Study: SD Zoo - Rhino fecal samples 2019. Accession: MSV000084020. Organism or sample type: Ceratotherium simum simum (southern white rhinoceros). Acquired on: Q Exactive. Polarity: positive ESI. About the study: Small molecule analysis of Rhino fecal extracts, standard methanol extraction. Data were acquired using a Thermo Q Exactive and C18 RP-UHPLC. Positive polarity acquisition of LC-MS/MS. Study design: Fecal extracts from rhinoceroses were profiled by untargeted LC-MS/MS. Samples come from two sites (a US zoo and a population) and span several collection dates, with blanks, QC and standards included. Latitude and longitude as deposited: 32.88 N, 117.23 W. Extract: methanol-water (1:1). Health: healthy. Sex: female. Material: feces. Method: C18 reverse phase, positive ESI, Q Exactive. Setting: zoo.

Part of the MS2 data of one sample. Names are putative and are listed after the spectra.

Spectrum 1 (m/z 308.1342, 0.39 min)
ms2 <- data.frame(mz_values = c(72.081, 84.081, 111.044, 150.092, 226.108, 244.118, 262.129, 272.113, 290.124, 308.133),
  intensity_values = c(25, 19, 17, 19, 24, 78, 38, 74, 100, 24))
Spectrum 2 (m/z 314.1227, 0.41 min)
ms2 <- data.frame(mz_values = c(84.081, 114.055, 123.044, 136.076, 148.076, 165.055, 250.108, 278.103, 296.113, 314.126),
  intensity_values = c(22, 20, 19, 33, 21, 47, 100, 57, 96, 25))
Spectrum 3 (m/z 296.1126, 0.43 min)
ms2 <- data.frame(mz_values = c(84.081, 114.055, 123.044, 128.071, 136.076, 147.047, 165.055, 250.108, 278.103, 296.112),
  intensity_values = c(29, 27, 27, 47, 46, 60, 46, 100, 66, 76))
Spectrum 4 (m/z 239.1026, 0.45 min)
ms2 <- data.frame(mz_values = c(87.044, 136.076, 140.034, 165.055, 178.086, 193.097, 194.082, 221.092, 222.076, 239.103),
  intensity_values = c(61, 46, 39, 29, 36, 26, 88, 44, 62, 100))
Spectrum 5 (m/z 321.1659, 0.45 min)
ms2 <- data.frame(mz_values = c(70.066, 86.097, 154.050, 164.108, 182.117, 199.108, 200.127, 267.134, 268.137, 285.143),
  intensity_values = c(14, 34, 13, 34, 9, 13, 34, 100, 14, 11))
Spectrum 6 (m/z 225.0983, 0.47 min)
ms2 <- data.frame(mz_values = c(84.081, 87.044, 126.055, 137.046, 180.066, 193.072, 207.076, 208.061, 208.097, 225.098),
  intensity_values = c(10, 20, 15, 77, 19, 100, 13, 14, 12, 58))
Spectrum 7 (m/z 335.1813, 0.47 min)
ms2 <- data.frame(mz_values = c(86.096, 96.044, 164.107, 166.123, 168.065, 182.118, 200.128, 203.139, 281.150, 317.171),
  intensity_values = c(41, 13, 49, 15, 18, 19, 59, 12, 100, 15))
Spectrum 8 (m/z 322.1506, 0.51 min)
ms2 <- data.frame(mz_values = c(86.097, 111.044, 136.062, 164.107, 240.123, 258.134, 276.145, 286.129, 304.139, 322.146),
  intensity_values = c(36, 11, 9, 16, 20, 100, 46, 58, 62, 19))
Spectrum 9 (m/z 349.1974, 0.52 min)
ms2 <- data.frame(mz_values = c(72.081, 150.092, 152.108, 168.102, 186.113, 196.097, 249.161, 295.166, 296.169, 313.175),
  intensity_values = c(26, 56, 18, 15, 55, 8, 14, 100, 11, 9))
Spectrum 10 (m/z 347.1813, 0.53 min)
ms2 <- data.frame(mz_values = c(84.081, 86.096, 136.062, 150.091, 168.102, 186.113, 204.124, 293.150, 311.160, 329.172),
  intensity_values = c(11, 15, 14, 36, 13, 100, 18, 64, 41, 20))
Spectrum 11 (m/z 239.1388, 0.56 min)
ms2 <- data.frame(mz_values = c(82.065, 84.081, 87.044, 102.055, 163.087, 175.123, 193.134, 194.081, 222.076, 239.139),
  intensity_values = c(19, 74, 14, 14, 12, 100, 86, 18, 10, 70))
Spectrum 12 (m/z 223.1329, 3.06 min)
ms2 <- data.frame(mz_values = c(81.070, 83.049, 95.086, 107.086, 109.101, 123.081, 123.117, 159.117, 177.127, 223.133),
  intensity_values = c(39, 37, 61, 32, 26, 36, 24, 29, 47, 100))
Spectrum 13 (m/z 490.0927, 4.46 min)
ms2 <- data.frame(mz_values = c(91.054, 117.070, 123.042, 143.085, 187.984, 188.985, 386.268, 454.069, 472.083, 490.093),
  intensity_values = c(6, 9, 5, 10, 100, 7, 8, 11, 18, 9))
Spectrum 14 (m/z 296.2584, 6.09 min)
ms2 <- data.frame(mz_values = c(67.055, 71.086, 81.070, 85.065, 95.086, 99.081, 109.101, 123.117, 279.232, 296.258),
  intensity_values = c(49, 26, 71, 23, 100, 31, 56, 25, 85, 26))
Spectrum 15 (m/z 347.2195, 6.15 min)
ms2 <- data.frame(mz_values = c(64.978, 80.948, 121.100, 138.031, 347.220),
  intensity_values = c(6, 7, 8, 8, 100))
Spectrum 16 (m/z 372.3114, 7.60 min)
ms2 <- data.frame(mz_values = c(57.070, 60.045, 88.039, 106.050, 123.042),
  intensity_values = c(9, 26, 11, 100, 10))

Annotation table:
1 (308.1342): Ion C12H22NO8+, likely [M+H]+ of C12H21NO8; structure open.
Assigned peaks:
  m/z 72.081 C4H10N+
  m/z 84.081 C5H10N+
  m/z 111.044 C6H7O2+
  m/z 150.092 C9H12NO+
  m/z 226.108 C11H16NO4+
  m/z 244.118 C11H18NO5+
  m/z 262.129 C11H20NO6+
  m/z 272.113 C12H18NO6+
  m/z 290.124 C12H20NO7+
  m/z 308.133 precursor
2 (314.1227): Ion C14H20NO7+, likely [M+H]+ of C14H19NO7; structure open.
Assigned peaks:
  m/z 84.081 C5H10N+
  m/z 114.055 C5H8NO2+
  m/z 123.044 C7H7O2+
  m/z 136.076 C8H10NO+
  m/z 148.076 C9H10NO+
  m/z 165.055 C9H9O3+
  m/z 250.108 C13H16NO4+
  m/z 278.103 C14H16NO5+
  m/z 296.113 C14H18NO6+
  m/z 314.126 precursor
Structure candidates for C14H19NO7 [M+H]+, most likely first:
  O=C(O)C(Cc1ccc(O)cc1)NCC1(O)OCC(O)C1O (in silico): 0.13
  O=C(O)C(Cc1ccc(O)cc1)NCC(=O)C(O)C(O)CO (in silico): 0.06
  not listed: 0.81
3 (296.1126): Ion formula C14H18NO6+; adduct and structure open.
Assigned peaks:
  m/z 84.081 C5H10N+
  m/z 114.055 C5H8NO2+
  m/z 123.044 C7H7O2+
  m/z 128.071 C6H10NO2+
  m/z 136.076 C8H10NO+
  m/z 165.055 C9H9O3+
  m/z 250.108 C13H16NO4+
  m/z 278.103 C14H16NO5+
  m/z 296.112 precursor
4 (239.1026): Ion C11H15N2O4+, likely [M+H]+ of C11H14N2O4; structure open.
Assigned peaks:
  m/z 87.044 C4H7O2+
  m/z 136.076 C8H10NO+
  m/z 140.034 C6H6NO3+
  m/z 165.055 C9H9O3+
  m/z 178.086 C10H12NO2+
  m/z 193.097 C10H13N2O2+
  m/z 194.082 C10H12NO3+
  m/z 221.092 C11H13N2O3+
  m/z 222.076 C11H12NO4+
  m/z 239.103 precursor
5 (321.1659): Ion C13H25N2O7+, likely [M+H]+ of C13H24N2O7; structure open.
Assigned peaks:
  m/z 70.066 C4H8N+
  m/z 86.097 C5H12N+
  m/z 154.050 C7H8NO3+
  m/z 164.108 C10H14NO+
  m/z 182.117 C10H16NO2+
  m/z 199.108 C9H15N2O3+
  m/z 267.134 C13H19N2O4+
6 (225.0983): Ion C9H13N4O3+, likely [M+H]+ of C9H12N4O3; structure open.
Assigned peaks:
  m/z 84.081 C5H10N+
  m/z 87.044 C4H7O2+
  m/z 126.055 C6H8NO2+
  m/z 137.046 C5H5N4O+
  m/z 193.072 C8H9N4O2+
  m/z 225.098 precursor
7 (335.1813): Ion C14H27N2O7+, likely [M+H]+ of C14H26N2O7; structure open.
Assigned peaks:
  m/z 86.096 C5H12N+
  m/z 96.044 C5H6NO+
  m/z 164.107 C10H14NO+
  m/z 166.123 C10H16NO+
  m/z 168.065 C8H10NO3+
  m/z 182.118 C10H16NO2+
  m/z 200.128 C10H18NO3+
  m/z 203.139 C9H19N2O3+
  m/z 281.150 C14H21N2O4+
  m/z 317.171 C14H25N2O6+
8 (322.1506): Ion C13H24NO8+, likely [M+H]+ of C13H23NO8; structure open.
Assigned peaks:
  m/z 86.097 C5H12N+
  m/z 111.044 C6H7O2+
  m/z 164.107 C10H14NO+
  m/z 240.123 C12H18NO4+
  m/z 258.134 C12H20NO5+
  m/z 276.145 C12H22NO6+
  m/z 286.129 C13H20NO6+
  m/z 304.139 C13H22NO7+
9 (349.1974): Ion C15H29N2O7+, likely [M+H]+ of C15H28N2O7; structure open. Likely class: Carboxylic acids and derivatives.
Assigned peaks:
  m/z 72.081 C4H10N+
  m/z 150.092 C9H12NO+
  m/z 152.108 C9H14NO+
  m/z 168.102 C9H14NO2+
  m/z 186.113 C9H16NO3+
  m/z 295.166 C15H23N2O4+
10 (347.1813): Ion C15H27N2O7+, likely [M+H]+ of C15H26N2O7; structure open.
Assigned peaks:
  m/z 84.081 C5H10N+
  m/z 86.096 C5H12N+
  m/z 150.091 C9H12NO+
  m/z 168.102 C9H14NO2+
  m/z 186.113 C9H16NO3+
  m/z 204.124 C9H18NO4+
  m/z 293.150 C15H21N2O4+
  m/z 311.160 C15H23N2O5+
  m/z 329.172 C15H25N2O6+
11 (239.1388): Ion formula probably C12H19N2O3+.
Assigned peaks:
  m/z 82.065 C5H8N+
  m/z 84.081 C5H10N+
  m/z 87.044 C4H7O2+
  m/z 102.055 C4H8NO2+
  m/z 163.087 C9H11N2O+
  m/z 175.123 C11H15N2+
  m/z 193.134 C11H17N2O+
  m/z 194.081 C10H12NO3+
  m/z 239.139 precursor
12 (223.1329): Ion formula C13H19O3+; adduct and structure open.
Assigned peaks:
  m/z 81.070 C6H9+
  m/z 83.049 C5H7O+
  m/z 95.086 C7H11+
  m/z 107.086 C8H11+
  m/z 109.101 C8H13+
  m/z 123.081 C8H11O+
  m/z 123.117 C9H15+
  m/z 159.117 C12H15+
  m/z 177.127 C12H17O+
  m/z 223.133 precursor
13 (490.0927): The ion is best explained as C19H17FN7O6S+.
Assigned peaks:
  m/z 91.054 C7H7+
  m/z 117.070 C9H9+
  m/z 143.085 C11H11+
  m/z 454.069 C19H14N6O6S+•
  m/z 472.083 C19H15FN7O5S+
  m/z 490.093 precursor
14 (296.2584): Ion formula C18H34NO2+; adduct and structure open.
Assigned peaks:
  m/z 67.055 C5H7+
  m/z 71.086 C5H11+
  m/z 81.070 C6H9+
  m/z 85.065 C5H9O+
  m/z 95.086 C7H11+
  m/z 99.081 C6H11O+
  m/z 109.101 C8H13+
  m/z 123.117 C9H15+
  m/z 279.232 C18H31O2+
  m/z 296.258 precursor
15 (347.2195): Ion formula C19H32NaO4+; adduct and structure open. This ion alone may not settle the call.
Assigned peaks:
  m/z 138.031 C7H6O3+•
  m/z 347.220 precursor
16 (372.3114): Ion formula C21H42NO4+; adduct and structure open.
Assigned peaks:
  m/z 57.070 C4H9+
  m/z 60.045 C2H6NO+
  m/z 88.039 C3H6NO2+
  m/z 106.050 C3H8NO3+
